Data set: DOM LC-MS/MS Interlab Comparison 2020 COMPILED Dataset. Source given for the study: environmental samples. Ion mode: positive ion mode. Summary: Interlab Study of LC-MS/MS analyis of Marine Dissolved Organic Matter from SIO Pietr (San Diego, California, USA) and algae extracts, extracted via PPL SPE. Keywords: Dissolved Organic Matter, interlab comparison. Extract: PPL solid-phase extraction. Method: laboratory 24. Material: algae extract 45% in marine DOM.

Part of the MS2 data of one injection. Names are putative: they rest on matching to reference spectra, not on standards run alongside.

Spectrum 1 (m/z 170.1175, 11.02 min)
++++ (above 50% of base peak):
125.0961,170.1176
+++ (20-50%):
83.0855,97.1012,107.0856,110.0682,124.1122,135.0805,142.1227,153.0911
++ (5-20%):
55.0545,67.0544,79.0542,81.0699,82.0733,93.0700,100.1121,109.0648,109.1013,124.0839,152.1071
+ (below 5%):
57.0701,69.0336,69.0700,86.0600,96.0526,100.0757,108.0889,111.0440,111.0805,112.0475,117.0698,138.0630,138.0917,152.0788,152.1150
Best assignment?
Fragment formulas: 142.1227 C8H16NO+, 135.0805 C9H11O+, 125.0961 C8H13O+, 124.1122 C8H14N+, 107.0856 C8H11+, 97.1012 C7H13+. The ion is C9H16NO2+.
Ranked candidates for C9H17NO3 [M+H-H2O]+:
9-amino-9-oxononanoic acid, NC(=O)CCCCCCCC(=O)O 10%
none of these 90%

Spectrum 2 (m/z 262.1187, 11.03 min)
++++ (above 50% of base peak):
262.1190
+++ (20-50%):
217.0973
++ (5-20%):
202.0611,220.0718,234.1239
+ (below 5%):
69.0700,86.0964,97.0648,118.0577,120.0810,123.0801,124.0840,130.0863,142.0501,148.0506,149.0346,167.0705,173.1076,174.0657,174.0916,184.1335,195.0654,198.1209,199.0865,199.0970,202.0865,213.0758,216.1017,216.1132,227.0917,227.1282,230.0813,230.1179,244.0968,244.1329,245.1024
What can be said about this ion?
Tentative: Imazapyr (C13H15N3O3, [M+H]+), N1C(=O)C(C)(C(C)C)N=C1c1ncccc1C(=O)O, or a close isomer.

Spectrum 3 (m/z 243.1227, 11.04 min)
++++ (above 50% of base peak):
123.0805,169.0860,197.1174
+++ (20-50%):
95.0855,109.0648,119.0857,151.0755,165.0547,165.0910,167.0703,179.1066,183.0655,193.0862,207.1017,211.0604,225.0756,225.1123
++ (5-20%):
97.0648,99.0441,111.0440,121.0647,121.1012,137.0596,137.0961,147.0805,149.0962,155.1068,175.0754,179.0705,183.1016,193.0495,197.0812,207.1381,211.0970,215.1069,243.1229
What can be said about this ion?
Peaks explained: 197.1174 C11H17O3+, 169.0860 C9H13O3+, 165.0910 C10H13O2+, 165.0547 C9H9O3+, 123.0805 C8H11O+, 109.0648 C7H9O+. C12H19O5+; most likely C12H18O5 as [M+H]+. No structure assigned.

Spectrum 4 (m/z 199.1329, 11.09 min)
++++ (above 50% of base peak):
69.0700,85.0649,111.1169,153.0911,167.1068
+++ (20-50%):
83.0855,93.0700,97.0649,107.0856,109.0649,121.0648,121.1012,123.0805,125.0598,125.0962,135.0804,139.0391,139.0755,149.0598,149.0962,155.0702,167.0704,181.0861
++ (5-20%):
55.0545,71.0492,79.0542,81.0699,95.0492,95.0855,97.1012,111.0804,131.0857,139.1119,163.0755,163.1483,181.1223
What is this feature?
Fragments: 167.1068 C10H15O2+, 111.1169 C8H15+, 85.0649 C5H9O+, 69.0700 C5H9+. The ion is C11H19O3+.

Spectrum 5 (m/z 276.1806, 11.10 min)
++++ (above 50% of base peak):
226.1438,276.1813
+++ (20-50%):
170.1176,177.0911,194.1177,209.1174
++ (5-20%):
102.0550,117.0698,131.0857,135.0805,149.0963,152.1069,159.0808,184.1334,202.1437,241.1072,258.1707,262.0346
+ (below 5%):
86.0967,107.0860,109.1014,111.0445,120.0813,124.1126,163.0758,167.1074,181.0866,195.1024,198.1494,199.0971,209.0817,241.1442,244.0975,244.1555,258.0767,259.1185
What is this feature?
Assigned ions: 226.1438 C12H20NO3+, 209.1174 C12H17O3+, 177.0911 C11H13O2+, 170.1176 C9H16NO2+. C13H26NO5+; most likely C13H25NO5 as [M+H]+. No structure assigned.

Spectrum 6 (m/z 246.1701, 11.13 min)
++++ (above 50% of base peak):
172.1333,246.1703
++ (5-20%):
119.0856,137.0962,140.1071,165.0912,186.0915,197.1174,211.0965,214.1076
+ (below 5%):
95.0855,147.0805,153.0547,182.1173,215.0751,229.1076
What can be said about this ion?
Fragment formulas: 172.1333 C9H18NO2+, 165.0912 C10H13O2+. The ion is C12H24NO4+. Likely class: Carboxylic acids and derivatives.

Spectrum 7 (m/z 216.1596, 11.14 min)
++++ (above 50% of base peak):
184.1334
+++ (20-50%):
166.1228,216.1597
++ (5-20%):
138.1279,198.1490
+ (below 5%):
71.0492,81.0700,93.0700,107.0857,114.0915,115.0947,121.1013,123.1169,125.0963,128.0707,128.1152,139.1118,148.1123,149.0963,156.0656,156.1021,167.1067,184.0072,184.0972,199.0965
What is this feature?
Main product ions: 198.1490 C11H20NO2+, 184.1334 C10H18NO2+, 166.1228 C10H16NO+. C11H22NO3+; most likely C11H21NO3 as [M+H]+. No structure assigned.

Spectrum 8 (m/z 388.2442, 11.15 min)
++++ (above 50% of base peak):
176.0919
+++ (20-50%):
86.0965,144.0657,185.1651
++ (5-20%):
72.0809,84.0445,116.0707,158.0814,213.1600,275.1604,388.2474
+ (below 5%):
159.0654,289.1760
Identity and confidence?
Assigned ions: 185.1651 C10H21N2O+, 176.0919 C7H14NO4+, 144.0657 C6H10NO3+, 86.0965 C5H12N+. C18H34N3O6+; most likely C18H33N3O6 as [M+H]+. No structure assigned. Likely class: Polypeptides.

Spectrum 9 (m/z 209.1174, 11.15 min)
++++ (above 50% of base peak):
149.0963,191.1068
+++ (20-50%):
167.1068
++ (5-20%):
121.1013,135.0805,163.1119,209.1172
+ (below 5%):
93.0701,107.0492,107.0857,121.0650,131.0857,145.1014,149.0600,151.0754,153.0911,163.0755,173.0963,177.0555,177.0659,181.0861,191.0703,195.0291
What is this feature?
Fragment formulas: 191.1068 C12H15O2+, 167.1068 C10H15O2+, 149.0963 C10H13O+, 121.1013 C9H13+. The ion is C12H17O3+.

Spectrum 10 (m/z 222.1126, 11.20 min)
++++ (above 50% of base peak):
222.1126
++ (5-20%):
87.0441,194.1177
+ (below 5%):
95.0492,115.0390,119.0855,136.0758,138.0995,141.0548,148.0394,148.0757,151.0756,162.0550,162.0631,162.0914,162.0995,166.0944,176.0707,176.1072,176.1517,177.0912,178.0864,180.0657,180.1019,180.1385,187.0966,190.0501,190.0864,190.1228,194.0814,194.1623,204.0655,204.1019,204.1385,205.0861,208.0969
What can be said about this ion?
Fragments: 204.1019 C12H14NO2+, 194.1177 C11H16NO2+, 148.0394 C8H6NO2+, 87.0441 C4H7O2+. C12H16NO3+; most likely C12H15NO3 as [M+H]+. No structure assigned.

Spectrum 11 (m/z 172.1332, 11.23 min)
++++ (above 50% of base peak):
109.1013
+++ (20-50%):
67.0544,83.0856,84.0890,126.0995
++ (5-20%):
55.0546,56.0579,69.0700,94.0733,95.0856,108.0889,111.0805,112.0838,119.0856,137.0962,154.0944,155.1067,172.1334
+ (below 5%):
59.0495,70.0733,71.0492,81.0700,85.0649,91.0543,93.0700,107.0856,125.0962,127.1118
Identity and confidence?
Assigned ions: 109.1013 C8H13+, 67.0544 C5H7+. C9H18NO2+; most likely C9H14O2 as [M+NH4]+. No structure assigned.

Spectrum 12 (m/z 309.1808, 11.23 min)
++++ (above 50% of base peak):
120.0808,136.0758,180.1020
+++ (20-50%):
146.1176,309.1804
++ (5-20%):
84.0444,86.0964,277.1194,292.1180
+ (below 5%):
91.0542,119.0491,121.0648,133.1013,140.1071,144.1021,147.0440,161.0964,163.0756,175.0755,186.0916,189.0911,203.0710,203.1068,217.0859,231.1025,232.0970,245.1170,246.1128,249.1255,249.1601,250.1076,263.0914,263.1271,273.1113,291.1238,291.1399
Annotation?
Fragment formulas: 180.1020 C10H14NO2+, 146.1176 C7H16NO2+, 136.0758 C8H10NO+, 120.0808 C8H10N+, 86.0964 C5H12N+, 84.0444 C4H6NO+. C16H25N2O4+; most likely C16H24N2O4 as [M+H]+. No structure assigned.

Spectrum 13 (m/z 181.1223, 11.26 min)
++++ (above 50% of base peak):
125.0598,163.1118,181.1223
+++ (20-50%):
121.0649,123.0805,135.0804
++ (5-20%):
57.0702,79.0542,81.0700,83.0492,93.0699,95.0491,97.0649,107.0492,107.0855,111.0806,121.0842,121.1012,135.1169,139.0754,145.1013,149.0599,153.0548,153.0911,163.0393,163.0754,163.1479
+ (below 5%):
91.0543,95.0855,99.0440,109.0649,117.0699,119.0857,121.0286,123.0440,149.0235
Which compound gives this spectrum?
Assigned ions: 163.1118 C11H15O+, 125.0598 C7H9O2+, 123.0805 C8H11O+. C11H17O2+; most likely C11H16O2 as [M+H]+. No structure assigned.

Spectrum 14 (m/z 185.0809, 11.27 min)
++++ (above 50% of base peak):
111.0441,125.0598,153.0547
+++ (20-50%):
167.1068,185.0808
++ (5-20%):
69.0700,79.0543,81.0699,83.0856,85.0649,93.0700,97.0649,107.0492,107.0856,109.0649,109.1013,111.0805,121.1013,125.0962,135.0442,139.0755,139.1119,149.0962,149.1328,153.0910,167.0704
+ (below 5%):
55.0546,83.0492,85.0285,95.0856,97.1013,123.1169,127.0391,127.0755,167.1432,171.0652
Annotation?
Main product ions: 153.0547 C8H9O3+, 125.0598 C7H9O2+, 111.0441 C6H7O2+. C9H13O4+; most likely C9H12O4 as [M+H]+. No structure assigned.

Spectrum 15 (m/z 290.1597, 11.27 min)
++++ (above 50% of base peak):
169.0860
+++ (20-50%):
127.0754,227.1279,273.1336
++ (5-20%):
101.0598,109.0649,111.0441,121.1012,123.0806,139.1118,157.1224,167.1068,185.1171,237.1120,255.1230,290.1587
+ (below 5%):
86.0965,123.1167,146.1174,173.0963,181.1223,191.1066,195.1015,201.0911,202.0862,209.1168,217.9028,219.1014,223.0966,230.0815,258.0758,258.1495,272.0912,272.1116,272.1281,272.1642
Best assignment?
Fragment formulas: 273.1336 C13H21O6+, 227.1279 C12H19O4+, 169.0860 C9H13O3+, 127.0754 C7H11O2+. The ion is C13H24NO6+.

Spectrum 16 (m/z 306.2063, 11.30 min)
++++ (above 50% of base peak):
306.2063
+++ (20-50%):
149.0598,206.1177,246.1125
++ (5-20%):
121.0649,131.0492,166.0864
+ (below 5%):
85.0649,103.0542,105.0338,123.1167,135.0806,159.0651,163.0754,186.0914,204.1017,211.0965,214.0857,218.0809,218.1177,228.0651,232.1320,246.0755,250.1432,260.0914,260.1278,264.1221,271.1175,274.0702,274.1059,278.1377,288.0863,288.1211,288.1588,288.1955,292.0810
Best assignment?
Fragment formulas: 206.1177 C12H16NO2+, 166.0864 C9H12NO2+, 149.0598 C9H9O2+, 121.0649 C8H9O+. C18H28NO3+; most likely C18H27NO3 as [M+H]+. No structure assigned.
Ranked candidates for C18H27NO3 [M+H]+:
CC1(C)CC(O)CC(C)(C)N1CCOC(=O)c1ccccc1 (in silico) 13%
none of these 87%

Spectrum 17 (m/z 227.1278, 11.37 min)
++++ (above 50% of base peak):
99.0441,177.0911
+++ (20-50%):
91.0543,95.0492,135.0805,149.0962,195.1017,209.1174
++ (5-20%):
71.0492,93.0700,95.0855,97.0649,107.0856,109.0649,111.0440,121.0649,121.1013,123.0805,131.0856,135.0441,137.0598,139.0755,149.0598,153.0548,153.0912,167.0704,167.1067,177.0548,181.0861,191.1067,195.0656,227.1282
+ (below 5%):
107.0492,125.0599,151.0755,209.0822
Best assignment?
Fragments: 177.0911 C11H13O2+, 99.0441 C5H7O2+. C12H19O4+; most likely C12H18O4 as [M+H]+. No structure assigned.

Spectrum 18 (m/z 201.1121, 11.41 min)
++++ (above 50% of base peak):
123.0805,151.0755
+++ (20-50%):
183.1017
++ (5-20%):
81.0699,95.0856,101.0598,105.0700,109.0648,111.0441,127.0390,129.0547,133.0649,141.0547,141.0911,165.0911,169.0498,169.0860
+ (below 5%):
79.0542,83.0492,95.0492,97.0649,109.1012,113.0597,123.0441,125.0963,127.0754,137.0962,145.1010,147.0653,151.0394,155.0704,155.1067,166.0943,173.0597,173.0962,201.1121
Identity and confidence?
The ion is C10H17O4+.
